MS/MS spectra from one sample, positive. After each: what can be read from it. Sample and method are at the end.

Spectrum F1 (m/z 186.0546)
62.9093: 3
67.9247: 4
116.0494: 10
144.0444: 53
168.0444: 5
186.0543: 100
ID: Main product ions: 168.0444 C11H6NO+, 144.0444 C9H6NO+, 116.0494 C8H6N+. Composition C11H8NO2+; not identified further. (p = 1.00). Elutes at 2.4 min.

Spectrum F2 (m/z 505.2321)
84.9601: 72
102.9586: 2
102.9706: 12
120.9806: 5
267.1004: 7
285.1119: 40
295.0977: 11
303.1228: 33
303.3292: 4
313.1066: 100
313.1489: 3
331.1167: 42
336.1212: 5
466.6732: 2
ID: Unassigned. Elutes at 2.2 min.

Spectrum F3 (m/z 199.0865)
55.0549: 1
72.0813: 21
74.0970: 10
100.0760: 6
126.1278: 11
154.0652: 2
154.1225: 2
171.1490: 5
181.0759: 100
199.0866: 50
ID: C12H11N2O+; most likely C12H10N2O as [M+H]+. No structure assigned. (p = 0.97). Elutes at 2.2 min.
Possible structures for C12H10N2O [M+H]+ (probability): OCc1nccc2c1[nH]c1ccccc12 (0.18); 9H-pyrido[3,4-b]indol-3-ylmethanol, OCc1cc2c(cn1)[nH]c1ccccc12 (0.09); other (0.73)

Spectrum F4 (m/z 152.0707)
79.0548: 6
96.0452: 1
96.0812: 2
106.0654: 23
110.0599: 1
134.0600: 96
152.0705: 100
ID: Main product ions: 134.0600 C8H8NO+, 106.0654 C7H8N+, 79.0548 C6H7+. C8H10NO2+; most likely C8H9NO2 as [M+H]+. No structure assigned. (p = 0.81). Elutes at 2.2 min.

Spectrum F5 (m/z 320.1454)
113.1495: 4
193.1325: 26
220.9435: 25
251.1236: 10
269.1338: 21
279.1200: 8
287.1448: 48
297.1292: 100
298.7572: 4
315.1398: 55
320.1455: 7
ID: Unassigned. Elutes at 2.3 min.

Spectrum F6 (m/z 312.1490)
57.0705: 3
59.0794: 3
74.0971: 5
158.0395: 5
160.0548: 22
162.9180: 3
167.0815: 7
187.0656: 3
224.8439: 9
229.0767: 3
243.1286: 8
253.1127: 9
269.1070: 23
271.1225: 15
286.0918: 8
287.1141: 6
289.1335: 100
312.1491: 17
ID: No confident match or formula. Elutes at 2.3 min.

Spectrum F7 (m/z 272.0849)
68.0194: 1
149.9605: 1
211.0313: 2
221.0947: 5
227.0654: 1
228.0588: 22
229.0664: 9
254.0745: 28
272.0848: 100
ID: Peaks explained: 254.0745 C14H12N3S+, 228.0588 C12H10N3S+. C14H14N3OS+; most likely C14H13N3OS as [M+H]+. No structure assigned. (p = 0.81). Elutes at 2.4 min.

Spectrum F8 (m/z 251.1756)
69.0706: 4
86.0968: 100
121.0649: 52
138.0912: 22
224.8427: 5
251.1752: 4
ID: Main product ions: 121.0649 C8H9O+, 86.0968 C5H12N+. C14H23N2O2+; most likely C14H22N2O2 as [M+H]+. No structure assigned. Likely class: Carboxylic acids and derivatives. (p = 1.00). Elutes at 2.1 min.

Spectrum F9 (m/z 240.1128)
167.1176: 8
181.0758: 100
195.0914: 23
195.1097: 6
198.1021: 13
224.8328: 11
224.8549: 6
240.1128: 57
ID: Assigned ions: 198.1021 C12H12N3+, 195.0914 C13H11N2+, 181.0758 C12H9N2+. C14H14N3O+; most likely C14H13N3O as [M+H]+. No structure assigned. (p = 0.89). Elutes at 2.1 min.

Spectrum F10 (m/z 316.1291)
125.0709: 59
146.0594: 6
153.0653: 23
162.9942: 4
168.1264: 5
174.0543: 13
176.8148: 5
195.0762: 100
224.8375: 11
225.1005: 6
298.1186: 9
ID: Fragments: 298.1186 C16H16N3O3+, 195.0762 C9H11N2O3+, 174.0543 C10H8NO2+, 153.0653 C7H9N2O2+, 146.0594 C9H8NO+, 125.0709 C6H9N2O+. C16H18N3O4+; most likely C16H17N3O4 as [M+H]+. No structure assigned. (p = 0.98). Elutes at 2.4 min.
Possible structures for C16H17N3O4 [M+H]+ (probability): Asperochramide D, O=C1NC(CC2(O)C(=O)Nc3ccccc32)C(=O)N2CCCC12 (0.08); O=CNc1ccccc1C(=O)CC1NC(=O)C2CCCN2C1=O (in silico) (0.04); other (0.88)

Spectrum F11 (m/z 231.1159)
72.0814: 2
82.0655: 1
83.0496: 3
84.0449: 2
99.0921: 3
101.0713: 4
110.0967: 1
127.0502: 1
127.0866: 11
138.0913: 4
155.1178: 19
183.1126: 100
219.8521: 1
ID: Assigned ions: 183.1126 C9H15N2O2+, 155.1178 C8H15N2O+. Composition C10H19N2O2S+; not identified further. Likely class: Carboximidic acids and derivatives. (p = 1.00). Elutes at 2.3 min.

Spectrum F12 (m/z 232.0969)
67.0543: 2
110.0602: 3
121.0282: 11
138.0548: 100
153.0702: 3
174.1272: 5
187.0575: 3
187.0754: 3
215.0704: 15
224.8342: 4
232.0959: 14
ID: Fragment formulas: 215.0704 C13H11O3+, 138.0548 C7H8NO2+. Composition C13H14NO3+; not identified further. (p = 0.99). Elutes at 2.4 min.

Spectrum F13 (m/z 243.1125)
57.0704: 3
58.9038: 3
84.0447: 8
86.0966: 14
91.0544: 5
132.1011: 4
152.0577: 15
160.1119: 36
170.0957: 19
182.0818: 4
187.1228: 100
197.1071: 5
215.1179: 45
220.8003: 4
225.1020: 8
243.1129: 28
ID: Assigned ions: 215.1179 C13H15N2O+, 187.1228 C12H15N2+, 160.1119 C11H14N+. Composition C14H15N2O2+; not identified further. (p = 0.99). Elutes at 2.1 min.

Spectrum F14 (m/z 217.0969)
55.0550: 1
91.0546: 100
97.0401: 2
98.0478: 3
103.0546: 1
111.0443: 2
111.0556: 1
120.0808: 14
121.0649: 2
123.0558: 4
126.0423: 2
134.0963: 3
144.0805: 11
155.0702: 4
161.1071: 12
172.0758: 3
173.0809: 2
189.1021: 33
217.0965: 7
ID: Main product ions: 189.1021 C11H13N2O+, 161.1071 C10H13N2+, 120.0808 C8H10N+, 91.0546 C7H7+. Composition C12H13N2O2+; not identified further. (p = 1.00). Elutes at 2.1 min.

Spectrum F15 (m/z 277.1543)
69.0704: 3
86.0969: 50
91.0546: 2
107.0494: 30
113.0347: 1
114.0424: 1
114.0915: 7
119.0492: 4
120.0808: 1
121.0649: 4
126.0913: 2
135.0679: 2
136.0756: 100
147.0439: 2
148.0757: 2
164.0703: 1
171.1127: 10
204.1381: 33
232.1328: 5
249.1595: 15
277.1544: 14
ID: Putatively Cyclo(Tyr-Leu) (C15H20N2O3, [M+H]+): CC(C)CC1NC(=O)C(Cc2ccc(O)cc2)NC1=O Regioisomers cannot be ruled out by MS2. Class: Organic acids and derivatives > Carboxylic acids and derivatives. Elutes at 2.4 min.

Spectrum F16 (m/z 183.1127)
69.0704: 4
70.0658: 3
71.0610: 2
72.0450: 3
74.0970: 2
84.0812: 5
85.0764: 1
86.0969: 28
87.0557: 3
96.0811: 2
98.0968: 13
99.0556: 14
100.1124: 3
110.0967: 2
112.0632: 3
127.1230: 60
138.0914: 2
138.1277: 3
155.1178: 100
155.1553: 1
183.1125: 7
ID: Fragments: 155.1178 C8H15N2O+, 127.1230 C7H15N2+. Composition C9H15N2O2+; not identified further. Likely class: Carboxylic acids and derivatives. (p = 0.97). Elutes at 2.1 min.
Possible structures for C9H14N2O2 [M+H]+ (probability): Cyclo(dehydroala-Leu), C=C1NC(=O)C(CC(C)C)NC1=O (0.22); Cyclo-(dehydroAla-Ile), C=C1NC(=O)C(C(C)CC)NC1=O (0.04); other (0.74)

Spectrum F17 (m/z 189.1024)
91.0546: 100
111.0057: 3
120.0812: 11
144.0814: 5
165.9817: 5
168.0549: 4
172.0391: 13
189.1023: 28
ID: Fragment formulas: 144.0814 C10H10N+, 120.0812 C8H10N+, 91.0546 C7H7+. Composition C11H13N2O+; not identified further. May be an in-source fragment. (p = 0.93). Elutes at 2.1 min.

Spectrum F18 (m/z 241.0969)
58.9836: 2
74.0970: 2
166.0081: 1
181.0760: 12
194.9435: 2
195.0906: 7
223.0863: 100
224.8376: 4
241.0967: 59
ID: C14H13N2O2+; most likely C14H12N2O2 as [M+H]+. No structure assigned. (p = 0.82). Elutes at 2.4 min.
Possible structures for C14H12N2O2 [M+H]+ (probability): O=C(O)CCc1nccc2c1[nH]c1ccccc12 (0.15); other (0.85)

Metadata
Source: Bacillus subtilis
MS platform: Q Exactive HF
Study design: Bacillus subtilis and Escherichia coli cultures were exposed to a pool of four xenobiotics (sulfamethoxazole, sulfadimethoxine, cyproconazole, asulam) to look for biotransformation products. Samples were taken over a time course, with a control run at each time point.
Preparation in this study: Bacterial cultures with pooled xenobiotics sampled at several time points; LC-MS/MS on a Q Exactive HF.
Time: time point 2
Method: Q Exactive HF
Title: 20220524 ChemProp2 Xenobiotic Metabolism Experiment 2
